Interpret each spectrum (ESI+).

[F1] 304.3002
strong (>30%): 304.2995 [precursor]
medium (5-30%): 80.0505 [C5H6N+]
weak (<5%): 107.0857 [C8H11+ (C13H27N lost)] 131.0042 149.0183
Call: Composition C21H38N+; not identified further. Likely class: Pyridines and derivatives. tR 420 s.

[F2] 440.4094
strong (>30%): 283.2632 [C18H35O2+ (C9H19NO lost)] 340.3221 [C21H42NO2+ (C6H12O lost)] 440.4109 [precursor]
medium (5-30%): 85.0660 [C5H9O+] 102.0926 [C5H12NO+] 284.2661 300.2900 [C18H38NO2+ (C9H16O lost)] 341.3256
Call: Ion C27H54NO3+, likely [M+H]+ of C27H53NO3; structure open. tR 425 s.
Possible structures for C27H53NO3 [M+H]+ (probability): CCCCCCCCCCCCCCCC(=O)OCCN1C(C)(C)CC(O)CC1(C)C (in silico) 0.20; not listed 0.80

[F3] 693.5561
strong (>30%): 552.5354 [C35H70NO3+ (C2H8NO4P lost)] 553.5397
medium (5-30%): 534.5282 [C35H68NO2+ (C2H10NO5P lost)] 550.5201 [C35H68NO3+ (C2H10NO4P lost)] 554.5424
weak (<5%): 184.0738 326.3089 327.3062 340.3195 549.4767
Call: [M+H]+ of PE-Cer 35:0;O3, C37H77N2O7P. tR 425 s.

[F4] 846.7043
strong (>30%): 282.2790 [C18H36NO+] 666.6383 [C42H84NO4+ (C6H12O6 lost)] 667.6417 [C46H83O2+ (C2H13NO8 lost)] 684.6492 [C42H86NO5+ (C6H10O5 lost)]
medium (5-30%): 184.0728 [C9H12O4+•] 264.2733 265.2557 283.2820 300.2910 [C18H38NO2+] 301.2965 318.2990 [C18H40NO3+] 384.3848 [C24H50NO2+] 648.6315 [C42H82NO3+ (C6H14O7 lost)] 649.6373 668.6444 685.6492 [C46H85O3+ (C2H11NO7 lost)]
weak (<5%): 668.6869
Call: Ion C48H96NO10+, likely [M+H]+ of C48H95NO10; structure open. Likely class: Sphingolipids. tR 451 s.

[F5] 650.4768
strong (>30%): 509.4543 510.4606
medium (5-30%): 80.9470 85.1017 [C6H13+] 109.1031 111.1190 184.0755 [C12H10NO+] 211.2054 [C14H27O+] 239.2337 241.2369 268.2719 323.1915 495.4363 511.4667 647.4335 648.4470
Call: The ion is best explained as C34H69NO8P+. tR 460 s.

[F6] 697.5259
strong (>30%): 146.9823 [C2H5NaO4P+] 514.4595 [C32H61NNaO2+ (C5H14NO4P lost)] 515.4662 638.4521 [C34H66NNaO6P+ (C3H9N lost)] 639.4548 697.5221 [precursor]
medium (5-30%): 492.4792 516.4635 553.5351 [C34H69N2O3+ (C3H6NaO3P lost)] 640.4618
weak (<5%): 86.0956 [C5H12N+] 184.0730 361.2744 474.4685 641.4569 695.3843
Call: [M+Na]+ of SM 32:1;O2, C37H75N2O6P. tR 465 s.

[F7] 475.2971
strong (>30%): 251.0479 [C12H12O4P+] 307.1103 [C16H20O4P+ (C12H24 lost)] 363.1716 [C20H28O4P+ (C8H16 lost)]
medium (5-30%): 252.0533 308.1124 364.1776
weak (<5%): 147.1196 419.2394
Call: Ion C28H44O4P+, likely [M+H]+ of C28H43O4P; structure open. Likely class: Organic phosphoric acids and derivatives. tR 476 s.
Possible structures for C28H43O4P [M+H]+ (probability): bis(2,4-ditert-butylphenyl) hydrogen phosphate, CC(C)(C)c1ccc(OP(=O)(O)Oc2ccc(C(C)(C)C)cc2C(C)(C)C)c(C(C)(C)C)c1 0.30; bis(2,6-ditert-butylphenyl) hydrogen phosphate, CC(C)(C)c1cccc(C(C)(C)C)c1OP(=O)(O)Oc1c(C(C)(C)C)cccc1C(C)(C)C 0.07; CC(C)(C)CC(C)(C)c1ccc(OP(=O)(O)Oc2ccc(C(C)(C)CC(C)(C)C)cc2)cc1 0.04; bis(3,5-ditert-butylphenyl) hydrogen phosphate, CC(C)(C)c1cc(OP(=O)(O)Oc2cc(C(C)(C)C)cc(C(C)(C)C)c2)cc(C(C)(C)C)c1 0.03; not listed 0.56

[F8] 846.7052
strong (>30%): 282.2801 [C18H36NO+] 666.6403 [C42H84NO4+ (C6H12O6 lost)] 667.6445 684.6511 [C42H86NO5+ (C6H10O5 lost)]
medium (5-30%): 184.0741 [C9H12O4+•] 252.2684 [C17H34N+] 264.2682 [C18H34N+] 265.2681 283.2830 300.2906 [C18H38NO2+] 301.2946 318.3027 [C18H40NO3+] 384.3879 426.3972 [C26H52NO3+] 648.6270 [C42H82NO3+ (C6H14O7 lost)] 649.6410 668.6469 685.6539 686.6535
weak (<5%): 111.0441 135.1166 [C10H15+] 385.4001 618.6179 630.6174 631.6262
Call: Ion C48H96NO10+, likely [M+H]+ of C48H95NO10; structure open. Likely class: Sphingolipids. tR 479 s.

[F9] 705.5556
strong (>30%): 184.0741 [C5H15NO4P+] 564.5386 [C36H70NO3+ (C2H8NO4P lost)] 565.5396
medium (5-30%): 124.9988 [C4HN2O3+] 185.0780 566.5508 [C36H72NO3+ (C2H6NO4P lost)]
weak (<5%): 135.0038 267.2284 298.3156 322.3103 340.3195 546.5301 567.5551
Call: Composition C38H78N2O7P+; not identified further. tR 482 s.

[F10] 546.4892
strong (>30%): 119.0866 [C9H11+] 546.4883 [precursor]
medium (5-30%): 133.0670 190.1661 197.0809 263.1272 322.2751 [C20H36NO2+] 528.4755 [C35H62NO2+ (H2O lost)] 529.4823
weak (<5%): 137.1330 [C10H17+] 140.0714 [C7H10NO2+] 260.2387 [C18H30N+]
Call: Best ion formula, uncertain: C35H64NO3+. tR 488 s.
Possible structures for C35H63NO3 [M+H]+ (probability): CCCCCCCCCCCCCCCC(=O)NC(CO)(CO)CCc1ccc(CCCCCCCC)cc1 0.22; not listed 0.78

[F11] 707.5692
strong (>30%): 564.5349 [C36H70NO3+ (C2H10NO4P lost)] 565.5383 566.5511 [C36H72NO3+ (C2H8NO4P lost)] 567.5543
medium (5-30%): 184.0732 [C5H15NO4P+] 322.3156 340.3224 [C21H42NO2+] 568.5590
weak (<5%): 185.0764 546.5252 548.5461 569.5697
Call: Composition C38H80N2O7P+; not identified further. Likely class: Organic phosphoric acids and derivatives. tR 490 s.

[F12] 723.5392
strong (>30%): 540.4758 541.4794 664.4688 [C36H68NNaO6P+ (C3H9N lost)] 723.5425 [precursor]
medium (5-30%): 86.0975 [C5H12N+] 146.9820 [C2H5NaO4P+] 184.0728 542.4860 665.4734 666.4752
weak (<5%): 120.9693 [C2H2O4P+] 518.4973 585.4897 586.5120 684.4984
Call: Ion C39H77N2NaO6P+, likely [M+Na]+ of C39H77N2O6P; structure open. Likely class: Sphingolipids. tR 492 s.

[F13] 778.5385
strong (>30%): 184.0741 [C5H15NO4P+]
medium (5-30%): 185.0771 361.2746 [C23H37O3+] 421.2292 540.4825
weak (<5%): 125.0008 664.4876 723.5344 778.5397 [precursor]
Call: phosphatidylcholine; PC 36:6; C44H76NO8P; [M+H]+. Sum composition; the individual chains are not resolved. tR 498 s.

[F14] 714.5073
strong (>30%): 573.4886 [C37H65O4+ (C2H8NO4P lost)] 574.4974 [C33H69NO4P+ (C6H4O4 lost)]
medium (5-30%): 191.1444 [C13H19O+] 239.2395 304.2669 575.5066 [C37H67O4+ (C2H6NO4P lost)]
weak (<5%): 95.0854 [C7H11+] 109.1017 121.1026 [C9H13+] 261.2205 [C18H29O+] 312.2896 [C19H38NO2+] 313.2863 335.2598
Call: Lipid: PE 34:3 (C39H72NO8P, [M+H]+). tR 506 s.

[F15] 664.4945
strong (>30%): 523.4749 [C33H63O4+ (C2H8NO4P lost)] 524.4761
medium (5-30%): 522.5244 [C34H68NO2+ (CH3O6P lost)] 523.5270 525.4777
weak (<5%): 83.0872 95.0863 [C7H11+] 109.1010 [C8H13+] 123.1182 225.2210 [C15H29O+] 299.2610
Call: Lipid: PE 30:0 (C35H70NO8P, [M+H]+). tR 517 s.

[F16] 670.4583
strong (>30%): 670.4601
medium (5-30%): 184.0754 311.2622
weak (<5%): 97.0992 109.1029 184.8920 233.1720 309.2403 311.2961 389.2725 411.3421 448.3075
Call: Unassigned. tR 521 s.

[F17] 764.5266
strong (>30%): 623.5067 [C41H67O4+ (C2H8NO4P lost)] 624.5087
medium (5-30%): 95.0874 164.0074 184.0764 [C12H10NO+] 313.2745 [C19H37O3+] 625.5034 633.5169
weak (<5%): 71.0867 [C5H11+] 85.1024 117.0684 133.1028 159.1157 191.1412 339.2922 [C21H39O3+] 622.5101 743.5298 743.5826
Call: Composition C43H75NO8P+; not identified further. Likely class: Glycerophospholipids. tR 524 s.

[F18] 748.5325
strong (>30%): 184.0745 [C5H15NO4P+] 359.2610 [C23H35O3+] 709.3860 710.3836
medium (5-30%): 109.1035 119.0862 [C9H11+] 131.0850 [C10H11+] 145.1021 [C11H13+] 185.0788 360.2649 361.2758 [C23H37O3+] 390.2789 607.5165 633.5070 634.5162 711.3805
weak (<5%): 79.0544 [C6H7+] 81.0715 97.0638 105.0706 [C8H9+] 107.0856 [C8H11+] 121.1019 135.1169 143.0874 147.1146 161.1314 201.1624 267.2126 292.3012 362.2763 388.2611 [C20H39NO4P+] 391.2849 433.3255 464.3050 608.5287 712.3845
Call: Composition C43H75NO7P+; not identified further. Likely class: Glycerophospholipids. tR 529 s.

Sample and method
Organism: Homo sapiens
MS platform: maXis
Preparation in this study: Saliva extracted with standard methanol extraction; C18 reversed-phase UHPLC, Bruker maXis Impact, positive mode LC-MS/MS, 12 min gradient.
Extract: methanol
Time: time point 5
Material: saliva
Project: SEED - Saliva Metabolomics
Keywords: SEED, Saliva
